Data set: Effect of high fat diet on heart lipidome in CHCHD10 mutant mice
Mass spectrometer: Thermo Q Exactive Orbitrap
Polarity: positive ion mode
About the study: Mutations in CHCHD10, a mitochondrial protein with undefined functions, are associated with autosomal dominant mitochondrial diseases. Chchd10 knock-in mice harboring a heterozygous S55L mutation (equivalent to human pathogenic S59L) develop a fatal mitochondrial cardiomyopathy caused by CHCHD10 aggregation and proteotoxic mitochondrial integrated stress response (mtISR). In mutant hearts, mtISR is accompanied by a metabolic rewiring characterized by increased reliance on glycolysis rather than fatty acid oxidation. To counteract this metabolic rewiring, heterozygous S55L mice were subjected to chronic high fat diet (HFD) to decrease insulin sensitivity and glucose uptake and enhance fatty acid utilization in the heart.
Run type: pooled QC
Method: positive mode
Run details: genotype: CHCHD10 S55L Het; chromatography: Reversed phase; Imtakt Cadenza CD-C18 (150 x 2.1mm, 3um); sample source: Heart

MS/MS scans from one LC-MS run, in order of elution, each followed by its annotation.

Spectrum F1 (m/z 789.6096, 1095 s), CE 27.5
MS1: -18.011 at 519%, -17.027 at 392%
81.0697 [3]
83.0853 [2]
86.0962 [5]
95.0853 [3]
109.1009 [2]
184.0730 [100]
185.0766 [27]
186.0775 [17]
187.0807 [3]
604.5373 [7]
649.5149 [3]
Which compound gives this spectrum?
Unassigned.

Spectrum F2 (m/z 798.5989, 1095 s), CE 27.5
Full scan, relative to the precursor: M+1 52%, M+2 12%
86.0963 [5] C5H12N+
124.9996 [1]
162.9554 [2]
184.0730 [100]
Which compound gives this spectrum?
Best ion formula, uncertain: C45H85NO8P+.

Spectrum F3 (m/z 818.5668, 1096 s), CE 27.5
67.0544 [1]
81.0700 [2]
86.0963 [4] C5H12N+
91.0541 [1]
93.0699 [1]
95.0854 [2]
124.9996 [1]
184.0731 [100]
677.5482 [4]
Which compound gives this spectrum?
C47H81NO8P+; most likely C47H80NO8P as [M+H]+. No structure assigned. (p = 0.94)

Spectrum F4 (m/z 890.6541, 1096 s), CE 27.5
67.0543 [2]
69.0699 [2]
81.0697 [3]
83.0853 [2]
93.0697 [3]
95.0854 [3]
109.1012 [2]
121.1006 [3]
184.0730 [9]
236.2363 [3]
252.2676 [9] C17H34N+
264.2679 [100] C18H34N+
265.2712 [3]
282.2785 [11] C18H36NO+
284.2939 [2]
341.3055 [3]
342.3086 [2]
518.5287 [2]
530.5289 [4]
548.5388 [11] C36H70NO2+
630.5548 [2]
705.5803 [3]
What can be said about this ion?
C48H92NO13+; most likely C48H91NO13 as [M+H]+. No structure assigned. (p = 0.97)

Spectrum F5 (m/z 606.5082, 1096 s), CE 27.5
55.0546 [14] C4H7+
57.0702 [62] C4H9+
67.0544 [41] C5H7+
69.0699 [49] C5H9+
71.0856 [66] C5H11+
81.0698 [76] C6H9+
83.0854 [67] C6H11+
85.1011 [42] C6H13+
93.0697 [15] C7H9+
95.0854 [100] C7H11+
96.0889 [17]
97.1011 [58] C7H13+
107.0855 [13] C8H11+
109.1011 [60] C8H13+
111.1167 [30] C8H15+
121.1011 [30] C9H13+
123.1166 [28] C9H15+
135.1167 [29] C10H15+
149.1322 [16] C11H17+
265.2530 [14] C18H33O+
309.2417 [38] C19H33O3+
337.2728 [52] C21H37O3+
What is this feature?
C37H68NO5+; most likely C37H64O5 as [M+NH4]+. No structure assigned. Likely class: Glycerolipids. (p = 0.93)

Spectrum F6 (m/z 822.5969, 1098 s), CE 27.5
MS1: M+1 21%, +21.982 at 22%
60.0809 [1]
86.0963 [4] C5H12N+
124.9996 [1]
184.0731 [100]
185.0765 [4]
186.0776 [1]
Best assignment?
The ion is C47H85NO8P+. (p = 0.99)

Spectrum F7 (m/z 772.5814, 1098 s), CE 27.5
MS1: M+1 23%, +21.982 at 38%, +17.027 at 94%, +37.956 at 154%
86.0963 [5] C5H12N+
120.9660 [4]
124.9995 [1]
146.9814 [2]
162.9555 [2]
164.0080 [6]
184.0731 [100]
185.0766 [4]
186.0776 [1]
631.5057 [3]
729.4812 [2]
Which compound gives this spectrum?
The ion is C43H83NO8P+. (p = 1.00)

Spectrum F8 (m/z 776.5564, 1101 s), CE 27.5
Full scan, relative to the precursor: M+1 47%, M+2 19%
55.0546 [6] C4H7+
67.0543 [23] C5H7+
69.0699 [10] C5H9+
79.0542 [12] C6H7+
81.0698 [22] C6H9+
83.0853 [7] C6H11+
91.0542 [12] C7H7+
93.0698 [21] C7H9+
95.0854 [23] C7H11+
105.0697 [10] C8H9+
107.0854 [13] C8H11+
109.1011 [11] C8H13+
119.0854 [13] C9H11+
121.1011 [12] C9H13+
131.0853 [10] C10H11+
133.1009 [10] C10H13+
135.1168 [7] C10H15+
145.1008 [6] C11H13+
147.1164 [7] C11H15+
292.2993 [14] C20H38N+
387.2885 [100] C25H39O3+
390.2759 [25] C20H41NO4P+
Which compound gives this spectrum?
The ion is C45H79NO7P+. (p = 1.00)

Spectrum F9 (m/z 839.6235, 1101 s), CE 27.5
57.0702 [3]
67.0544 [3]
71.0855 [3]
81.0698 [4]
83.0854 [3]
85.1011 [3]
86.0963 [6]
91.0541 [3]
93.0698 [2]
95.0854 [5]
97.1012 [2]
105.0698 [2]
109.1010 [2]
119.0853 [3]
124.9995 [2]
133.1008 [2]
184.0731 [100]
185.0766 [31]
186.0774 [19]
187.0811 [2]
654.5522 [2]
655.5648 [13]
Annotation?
Unassigned.

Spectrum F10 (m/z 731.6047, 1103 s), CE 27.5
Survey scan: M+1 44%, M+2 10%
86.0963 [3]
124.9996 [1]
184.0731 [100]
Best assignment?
The ion is C41H84N2O6P+. (p = 1.00)

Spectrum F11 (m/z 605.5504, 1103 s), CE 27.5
55.0546 [17] C4H7+
57.0702 [84] C4H9+
67.0543 [42] C5H7+
69.0699 [48] C5H9+
71.0856 [74] C5H11+
81.0698 [75] C6H9+
83.0854 [67] C6H11+
85.1011 [51] C6H13+
93.0698 [11] C7H9+
95.0854 [100] C7H11+
97.1011 [61] C7H13+
107.0854 [13] C8H11+
109.1011 [63] C8H13+
111.1167 [33] C8H15+
121.1011 [34] C9H13+
123.1165 [29] C9H15+
135.1164 [28] C10H15+
137.1323 [11] C10H17+
149.1324 [12] C11H17+
265.2523 [26] C18H33O+
267.2677 [9] C18H35O+
605.5490 [91] C39H73O4+ precursor
Which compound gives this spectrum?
The ion is C39H73O4+. (p = 1.00)

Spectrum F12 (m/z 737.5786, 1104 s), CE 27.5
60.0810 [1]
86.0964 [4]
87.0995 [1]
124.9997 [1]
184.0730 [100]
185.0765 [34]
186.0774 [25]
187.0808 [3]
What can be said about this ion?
No annotation.

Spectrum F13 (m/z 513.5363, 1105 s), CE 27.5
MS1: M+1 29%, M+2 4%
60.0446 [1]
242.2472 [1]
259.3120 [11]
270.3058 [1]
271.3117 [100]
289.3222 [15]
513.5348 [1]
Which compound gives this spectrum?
Not annotated.

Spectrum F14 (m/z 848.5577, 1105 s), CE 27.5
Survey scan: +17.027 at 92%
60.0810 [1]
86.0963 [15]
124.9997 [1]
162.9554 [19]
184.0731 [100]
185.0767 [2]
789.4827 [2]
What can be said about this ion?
Unassigned.

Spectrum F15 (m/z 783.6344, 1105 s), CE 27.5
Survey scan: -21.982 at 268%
86.0963 [6] C5H12N+
104.1068 [1]
124.9995 [1]
146.9815 [9]
184.0730 [100]
185.0764 [3]
578.5205 [2]
600.5042 [3]
Annotation?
C45H88N2O6P+; most likely C45H87N2O6P as [M+H]+. No structure assigned. Likely class: Sphingolipids. (p = 0.96)

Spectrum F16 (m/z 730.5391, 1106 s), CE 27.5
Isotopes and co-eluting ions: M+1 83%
57.0702 [3]
67.0543 [3]
69.0699 [1]
71.0855 [3]
81.0698 [5] C6H9+
83.0854 [2]
85.1011 [2]
86.0963 [3]
95.0854 [6] C7H11+
97.1011 [2]
104.1068 [1]
109.1011 [4]
123.1166 [2]
124.9996 [1]
137.1324 [1]
184.0730 [100]
253.2523 [2]
263.2361 [2]
306.2784 [1]
589.5179 [21] C38H69O4+
Annotation?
The ion is C40H77NO8P+. (p = 1.00)

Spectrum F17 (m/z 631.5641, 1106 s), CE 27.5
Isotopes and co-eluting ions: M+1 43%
55.0546 [11] C4H7+
57.0702 [53] C4H9+
67.0544 [51] C5H7+
69.0700 [25] C5H9+
71.0856 [61] C5H11+
81.0699 [87] C6H9+
83.0854 [32] C6H11+
85.1011 [44] C6H13+
93.0698 [18] C7H9+
95.0854 [100] C7H11+
97.1012 [38] C7H13+
107.0854 [14] C8H11+
109.1011 [57] C8H13+
111.1166 [16] C8H15+
121.1009 [25] C9H13+
123.1167 [31] C9H15+
135.1168 [15] C10H15+
137.1328 [16] C10H17+
285.2414 [12] C17H33O3+
286.2451 [10]
291.2666 [13]
631.5654 [59] C41H75O4+ precursor
Which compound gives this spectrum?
The ion is C41H75O4+. (p = 0.95)

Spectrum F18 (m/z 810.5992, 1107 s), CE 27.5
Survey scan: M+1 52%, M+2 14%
86.0963 [4] C5H12N+
124.9996 [1]
184.0730 [100]
Which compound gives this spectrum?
C46H85NO8P+; most likely C46H84NO8P as [M+H]+. No structure assigned. (p = 1.00)

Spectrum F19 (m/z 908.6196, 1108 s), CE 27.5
57.0702 [8] C4H9+
67.0543 [8] C5H7+
69.0699 [5] C5H9+
71.0856 [11] C5H11+
81.0698 [16] C6H9+
83.0854 [8] C6H11+
85.1011 [8] C6H13+
93.0699 [2]
95.0854 [22] C7H11+
97.1011 [9] C7H13+
109.1011 [14] C8H13+
111.1167 [3]
121.1008 [4] C9H13+
123.1167 [9] C9H15+
135.1169 [3]
137.1323 [5] C10H17+
151.1482 [3]
267.2677 [5] C18H35O+
291.2679 [9] C20H35O+
341.3048 [3]
631.5648 [100] C41H75O4+
632.5696 [5]
Annotation?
Level 3: PI 38:2 | C47H87O13P | [M+NH4]+.

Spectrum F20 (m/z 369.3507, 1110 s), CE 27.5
81.0698 [24] C6H9+
83.0854 [16] C6H11+
95.0854 [27] C7H11+
97.1011 [12] C7H13+
109.1011 [30] C8H13+
111.1167 [12] C8H15+
121.1008 [12] C9H13+
123.1166 [18] C9H15+
133.1010 [10] C10H13+
135.1166 [38] C10H15+
147.1166 [43] C11H15+
149.1322 [24] C11H17+
161.1322 [54] C12H17+
163.1481 [12] C12H19+
175.1479 [24] C13H19+
189.1638 [11] C14H21+
203.1792 [12] C15H23+
215.1792 [14] C16H23+
243.2099 [15] C18H27+
257.2257 [11] C19H29+
259.2415 [11] C19H31+
369.3508 [100] C27H45+ precursor
What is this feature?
The ion is C27H45+. (p = 1.00)

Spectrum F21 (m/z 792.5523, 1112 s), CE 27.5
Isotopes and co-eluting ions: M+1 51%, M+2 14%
57.0702 [23] C4H9+
67.0543 [18] C5H7+
71.0856 [26] C5H11+
79.0542 [15] C6H7+
81.0698 [28] C6H9+
83.0854 [13] C6H11+
85.1011 [17] C6H13+
91.0542 [21] C7H7+
93.0698 [19] C7H9+
95.0854 [32] C7H11+
97.1010 [14] C7H13+
105.0697 [14] C8H9+
107.0855 [10] C8H11+
109.1011 [18] C8H13+
117.0696 [13] C9H9+
119.0854 [15] C9H11+
123.1165 [9] C9H15+
131.0853 [17] C10H11+
133.1009 [9] C10H13+
145.1010 [11] C11H13+
341.3046 [13] C21H41O3+
651.5335 [100] C43H71O4+
What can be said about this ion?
Level 3: PE 40:6 | C45H78NO8P | [M+H]+.

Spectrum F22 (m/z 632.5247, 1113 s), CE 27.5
57.0702 [22] C4H9+
67.0543 [35] C5H7+
69.0699 [20] C5H9+
71.0856 [18] C5H11+
81.0698 [59] C6H9+
83.0855 [22] C6H11+
85.1010 [13] C6H13+
93.0698 [17] C7H9+
95.0854 [66] C7H11+
97.1010 [18] C7H13+
107.0853 [18] C8H11+
109.1010 [39] C8H13+
121.1010 [24] C9H13+
123.1165 [23] C9H15+
133.1010 [11] C10H13+
135.1165 [21] C10H15+
137.1323 [13] C10H17+
149.1324 [12] C11H17+
261.2206 [18] C18H29O+
335.2575 [73] C21H35O3+
337.2728 [100] C21H37O3+
597.4864 [14] C39H65O4+ loss of H2O + NH3
Identity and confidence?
diacylglycerol; DG 18:2_18:3; C39H66O5; [M+NH4]+.

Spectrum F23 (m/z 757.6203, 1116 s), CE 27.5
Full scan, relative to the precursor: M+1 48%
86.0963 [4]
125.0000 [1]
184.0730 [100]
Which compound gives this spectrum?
Lipid SM 38:2;O2 (C43H85N2O6P, [M+H]+); chains and positions are not fixed. (p = 0.95)

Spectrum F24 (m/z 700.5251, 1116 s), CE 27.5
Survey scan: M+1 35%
55.0546 [3]
57.0338 [3]
67.0543 [10] C5H7+
69.0699 [8] C5H9+
81.0698 [15] C6H9+
83.0854 [11] C6H11+
93.0697 [6] C7H9+
95.0854 [13] C7H11+
97.0646 [5] C6H9O+
97.1011 [6] C7H13+
107.0854 [5] C8H11+
109.1011 [9] C8H13+
121.1010 [7] C9H13+
123.1165 [6] C9H15+
133.1010 [3]
135.1164 [5] C10H15+
149.1325 [3]
263.2365 [4]
266.2835 [12] C18H36N+
279.2672 [7] C19H35O+
337.2728 [100] C21H37O3+
364.2600 [21] C18H39NO4P+
Which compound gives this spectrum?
The ion is C39H75NO7P+. Likely class: Glycerophospholipids. (p = 1.00)

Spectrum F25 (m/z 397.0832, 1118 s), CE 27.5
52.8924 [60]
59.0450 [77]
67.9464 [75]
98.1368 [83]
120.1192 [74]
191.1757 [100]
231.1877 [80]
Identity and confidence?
No annotation.
